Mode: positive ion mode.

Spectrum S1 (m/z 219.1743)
(219.173 999) C15H23O+ precursor | (209.038 8) | (204.093 14) | (203.142 21) C14H19O+ loss of CH4 | (201.164 12) | (201.126 12) | (201.091 12) | (200.948 10)
(191.143 10) C13H19O+ loss of C2H4 | (191.107 9) | (191.085 5) | (177.128 6) | (177.091 10) | (173.132 20) C13H17+ loss of C2H6O | (173.096 11) | (163.111 9) C11H15O+ loss of C4H8
(163.075 7) | (161.096 7) C11H13O+ loss of C4H10 | (159.116 20) C12H15+ loss of C3H8O | (159.079 11) | (149.096 7) C10H13O+ loss of C5H10 | (145.100 20) C11H13+ loss of C4H10O | (135.117 8) C10H15+ loss of C5H8O | (135.080 8) C9H11O+ loss of C6H12
(131.085 5) C10H11+ loss of C5H12O | (121.101 8) C9H13+ loss of C6H10O | (109.101 6) C8H13+ | (107.085 6) C8H11+
Annotation: The ion is C15H23O+. Class: Prenol lipids. Confidence 1.00. tR 595 s.

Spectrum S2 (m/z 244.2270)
(244.227 486) C14H30NO2+ precursor | (229.101 44) | (227.200 683) C14H27O2+ loss of NH3 | (226.216 203) C14H28NO+ loss of H2O | (225.033 43) | (183.174 141) C12H23O+ loss of C2H7NO | (123.116 44) C9H15+ | (109.101 102) C8H13+
(95.085 109) C7H11+ | (85.101 50) C6H13+ | (83.085 41) C6H11+ | (71.085 47) C5H11+ | (62.060 999) C2H8NO+
Annotation: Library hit: N-lauroylethanolamine; C14H29NO2; [M+H]+; CCCCCCCCCCCC(=O)NCCO. Chain, branch and double-bond positions are not determined. Compound class: Organic nitrogen compounds > Organonitrogen compounds. tR 525 s.

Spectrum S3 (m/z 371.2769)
(371.274 999) C19H40NaO5+ precursor | (353.283 27) | (353.245 23) | (353.209 31) | (339.266 25) | (339.230 27) | (339.192 35) | (327.239 21)
(311.197 29) | (275.200 24) | (268.262 165) | (261.183 34) | (235.167 26) | (229.193 23) C17H25+ | (215.178 21) C16H23+ | (213.127 22)
(201.030 112) | (177.111 52) | (161.132 33) C12H17+ | (159.115 27) C12H15+ | (149.131 35) C11H17+ | (147.116 26) C11H15+ | (133.085 325) | (109.101 42) C8H13+
(107.069 30) C4H11O3+ | (95.085 38) C7H11+ | (89.059 350) | (81.069 24) C6H9+
Annotation: Likely formula C19H40O5 ([M+Na]+, ion C19H40NaO5+). Class: Organooxygen compounds. Another ion of the same compound would help confirm this. Confidence 0.91. tR 592 s.

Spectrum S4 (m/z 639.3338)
(639.329 999) C31H52NaO12+ precursor | (559.381 326) | (465.244 204) C23H38NaO8+ | (451.228 807) C22H36NaO8+ | (443.258 33) | (437.213 672) C21H34NaO8+ | (429.244 50) C20H38NaO8+ | (415.230 44) C21H35O8+
(275.087 33) | (227.126 74) C12H19O4+ | (225.109 291) C10H18NaO4+ | (211.093 176) C9H16NaO4+ | (203.126 35) C10H19O4+ | (189.111 36) C9H17O4+ | (184.073 86) C9H12O4+• | (160.096 33)
(125.095 42) C8H13O+ | (104.106 39) | (72.080 44)
Annotation: Likely formula C31H52O12 ([M+Na]+, ion C31H52NaO12+). Class: Glycerolipids. Confidence 0.94. tR 572 s.

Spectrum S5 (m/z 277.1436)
(277.143 178) C16H21O4+ precursor | (259.168 99) | (259.130 95) | (245.117 86) C15H17O3+ loss of CH4O | (231.137 71) C15H19O2+ loss of CH2O2 | (217.157 45) | (217.121 134) C14H17O2+ loss of C2H4O2 | (217.085 43) C13H13O3+ loss of C3H8O
(203.106 79) C13H15O2+ loss of C3H6O2 | (203.070 172) C12H11O3+ loss of C4H10O | (199.111 54) C14H15O+ loss of C2H6O3 | (189.127 50) C13H17O+ loss of C3H4O3 | (175.110 41) C12H15O+ | (175.075 191) C11H11O2+ | (161.060 71) C10H9O2+ | (149.023 999) C8H5O3+
(135.079 45) C9H11O+ | (57.069 46) C4H9+
Annotation: The ion is C16H21O4+. Confidence 1.00. tR 490 s.

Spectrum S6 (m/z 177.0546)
(149.023 999) C8H5O3+ loss of C2H4
Annotation: The ion is C10H9O3+. Confidence 0.98. tR 466 s.
Structure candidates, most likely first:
- Monoethyl phthalate, CCOC(=O)c1ccccc1C(=O)O as [M+H-H2O]+: 0.30
- 3,4-dihydro-2-benzoxepine-1,5-dione, O=C1CCOC(=O)c2ccccc21 as [M+H]+: 0.04
- other: 0.66

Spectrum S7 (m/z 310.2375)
(310.237 999) C18H32NO3+ precursor | (158.117 241) C8H16NO2+ | (141.091 14) C8H13O2+ | (140.107 91) C8H14NO+ | (123.080 10) C8H11O+ | (99.080 11) C6H11O+
Annotation: The ion is C18H32NO3+. Confidence 0.99. tR 472 s.

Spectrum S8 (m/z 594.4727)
(594.467 260) C35H64NO6+ precursor | (576.460 730) C35H62NO5+ loss of H2O | (558.450 304) C35H60NO4+ loss of 2 H2O | (540.436 43) | (252.195 43) C15H26NO2+ | (250.216 184) C16H28NO+ | (224.200 999) C14H26NO+ | (184.073 71)
(152.143 322) C10H18N+
Annotation: The ion is C35H64NO6+. Confidence 0.99. tR 507 s.

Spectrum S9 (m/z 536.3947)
(536.390 811) C31H54NO6+ precursor | (518.381 999) C31H52NO5+ loss of H2O | (500.371 988) C31H50NO4+ loss of 2 H2O | (500.142 60) | (482.361 246) C31H48NO3+ loss of 3 H2O | (477.198 108) | (397.132 41) | (395.135 45)
(388.179 49) | (354.224 72) | (320.257 57) C20H34NO2+ | (294.207 40) | (246.143 42) | (244.146 46) | (184.073 46) | (156.101 136) C8H14NO2+
(104.106 106) C5H14NO+ | (95.085 41) C7H11+
Annotation: The ion is C31H54NO6+. Confidence 0.99. tR 497 s.

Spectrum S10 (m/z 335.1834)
(335.182 999) C19H27O5+ precursor | (317.211 13) | (317.174 27) C19H25O4+ loss of H2O | (303.158 312) C18H23O4+ loss of CH4O | (303.123 14) | (289.180 18) | (285.148 18) C18H21O3+ loss of CH6O2 | (275.125 23)
(257.154 21) | (243.138 14) | (219.101 13) C13H15O3+
Annotation: The ion is C19H27O5+. Confidence 0.99. tR 441 s.

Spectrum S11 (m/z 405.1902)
(405.192 999) C22H29O7+ precursor | (387.178 137) C22H27O6+ loss of H2O | (387.140 63) | (373.168 61) | (373.124 75) | (369.166 64) | (361.199 41) C21H29O5+ loss of CO2 | (361.161 60)
(359.184 93) C21H27O5+ loss of CH2O2 | (359.148 53) C20H23O6+ loss of C2H6O | (355.155 47) | (345.169 65) C20H25O5+ loss of C2H4O2 | (345.131 52) C19H21O6+ loss of C3H8O | (343.187 45) | (341.174 71) C21H25O4+ loss of CH2O2 + H2O | (327.159 69) C20H23O4+ loss of C2H6O3
(327.123 44) | (323.162 51) C21H23O3+ loss of CH6O4 | (313.180 51) | (313.144 43) | (309.147 43) C20H21O3+ loss of C2H8O4 | (299.161 46) | (271.133 42) C17H19O3+ | (267.138 41)
(257.117 50) | (146.983 46) | (144.986 46) | (113.059 41) C6H9O2+
Annotation: Likely formula C22H28O7 ([M+H]+, ion C22H29O7+). Class: Prenol lipids. Confidence 0.95. tR 370 s.

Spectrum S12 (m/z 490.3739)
(490.372 999) C26H52NO7+ precursor | (178.107 57) C7H16NO4+ | (132.101 150) C6H14NO2+ | (105.110 23) | (104.106 450) C5H14NO+
Annotation: The ion is C26H52NO7+. Confidence 0.99. tR 543 s.

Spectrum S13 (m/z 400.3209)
(400.320 999) C26H42NO2+ precursor | (382.309 120) C26H40NO+ loss of H2O | (364.299 14) C26H38N+ loss of 2 H2O | (302.247 134) C20H32NO+ loss of C6H10O | (160.112 7) C11H14N+ | (159.117 8) C12H15+ | (107.084 6) C8H11+ | (70.065 37) C4H8N+
Annotation: The ion is C26H42NO2+. Confidence 0.99. tR 383 s.

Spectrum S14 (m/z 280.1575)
(155.142 89) C10H19O+ | (126.021 999) C2H8NO3S+ | (95.085 69) C7H11+ | (85.101 54) C6H13+ | (81.069 48) C6H9+ | (71.085 66) C5H11+
Annotation: Likely formula C12H25NO4S ([M+H]+, ion C12H26NO4S+). Class: Fatty Acyls. Confidence 0.98. tR 392 s.

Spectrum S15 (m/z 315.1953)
(315.194 999) C20H27O3+ precursor | (297.184 106) C20H25O2+ loss of H2O | (297.147 57) | (287.198 28) | (287.165 20) | (283.169 18) | (283.132 25) | (279.173 17) C20H23O+ loss of 2 H2O
(279.137 16) | (273.148 16) C17H21O3+ loss of C3H6 | (269.189 44) C19H25O+ loss of CH2O2 | (269.153 42) C18H21O2+ loss of C2H6O | (255.174 35) C18H23O+ loss of C2H4O2 | (255.137 45) C17H19O2+ loss of C3H8O | (255.100 23) | (241.157 24) C17H21O+ loss of C3H6O2
(241.122 29) C16H17O2+ loss of C4H10O | (237.126 21) C17H17O+ loss of C3H10O2 | (231.138 14) C15H19O2+ loss of C5H8O | (227.141 20) | (223.111 17) | (213.127 29) C15H17O+ | (209.131 15) C16H17+ | (187.110 21) C13H15O+
(159.116 16) C12H15+ | (135.080 16) C9H11O+ | (133.100 15) C10H13+ | (119.085 17) C9H11+
Annotation: The ion is C20H27O3+. Confidence 1.00. tR 462 s.

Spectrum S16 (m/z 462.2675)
(462.263 999) C26H40NO4S+ precursor | (444.199 44) | (430.184 35) | (337.251 786) C24H33O+ | (334.271 107) | (319.241 283) C24H31+ | (309.257 35) | (295.240 46)
(241.194 101) C18H25+ | (241.157 34) C17H21O+ | (227.177 83) | (227.142 147) C16H19O+ | (225.162 37) C17H21+ | (223.146 32) | (215.179 37) C16H23+ | (213.163 90) C16H21+
(209.132 89) C16H17+ | (208.063 179) C7H14NO4S+ | (199.147 90) C15H19+ | (185.132 32) C14H17+ | (159.116 55) C12H15+ | (126.022 244) C2H8NO3S+
Annotation: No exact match. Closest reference: Taurodeoxycholic acid, CC(CCC(=O)NCCS(=O)(=O)O)C1CCC2C3CCC4CC(O)CCC4(C)C3CC(O)C12C ([M+H-2H2O]+ 464.2829), shifted by -2.0157 (-H2). Ion formula C26H40NO4S+. Treat the relationship as a lead only. tR 374 s.

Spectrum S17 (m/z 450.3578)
(450.356 999) C27H48NO4+ precursor | (433.349 191) | (432.346 624) C27H46NO3+ loss of H2O | (414.335 26) C27H44NO2+ loss of 2 H2O | (267.214 27) | (266.211 171) C16H28NO2+
Annotation: The ion is C27H48NO4+. Confidence 1.00. tR 537 s.

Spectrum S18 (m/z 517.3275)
(517.327 999) C29H45N2O6+ precursor | (499.315 168) C29H43N2O5+ loss of H2O | (489.335 31) | (485.211 20) | (475.306 13) | (457.303 33) | (439.292 41) C24H41NO6+• | (357.201 14) C17H29N2O6+
(351.226 29) C19H31N2O4+ | (276.195 55) C17H26NO2+ | (271.165 26) C13H23N2O4+ | (247.168 25) C16H23O2+ | (229.158 30) C16H21O+ | (197.128 23) C10H17N2O2+ | (189.128 25) C13H17O+ | (180.101 22) C10H14NO2+
(179.106 13) C11H15O2+ | (161.096 14) C11H13O+ | (149.095 19) C10H13O+ | (147.116 13) C11H15+ | (147.081 14) C10H11O+ | (145.101 14) C11H13+ | (135.116 13) C10H15+ | (135.080 16) C9H11O+
(123.080 16) C8H11O+ | (121.101 14) C9H13+ | (119.085 16) C9H11+ | (93.069 14) C7H9+
Annotation: The ion is C29H45N2O6+. Confidence 0.98. tR 452 s.

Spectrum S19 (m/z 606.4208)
(606.421 870) C31H60NO10+ precursor | (574.392 715) C30H56NO9+ loss of CH4O | (570.335 65) | (490.371 42) C26H52NO7+ | (472.361 46) C26H50NO6+ | (318.155 55) C14H24NO7+ | (184.072 211) C9H12O4+• | (178.107 59) C7H16NO4+
(132.101 378) C6H14NO2+ | (104.106 999) C5H14NO+ | (86.096 47) C5H12N+
Annotation: C31H60NO10+ fits the precursor and fragments; [M+H]+ of C31H59NO10. Structure not assigned. tR 574 s.

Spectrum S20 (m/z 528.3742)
(528.368 41) C25H54NO10+ precursor | (184.072 154) C9H12O4+• | (145.085 999) C7H13O3+ | (73.064 328) C4H9O+
Annotation: Likely formula C25H50O10 ([M+NH4]+, ion C25H54NO10+). Confidence 0.81. tR 505 s.

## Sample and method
Source given for the study: environmental samples
Instrument: LTQ Orbitrap Elite
Method: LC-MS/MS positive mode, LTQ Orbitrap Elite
Material: seawater or river water
Extract: PPL solid-phase extraction
Latitude and longitude as deposited: 32.63 N, 117.14 W
Setting: surf zone
Study: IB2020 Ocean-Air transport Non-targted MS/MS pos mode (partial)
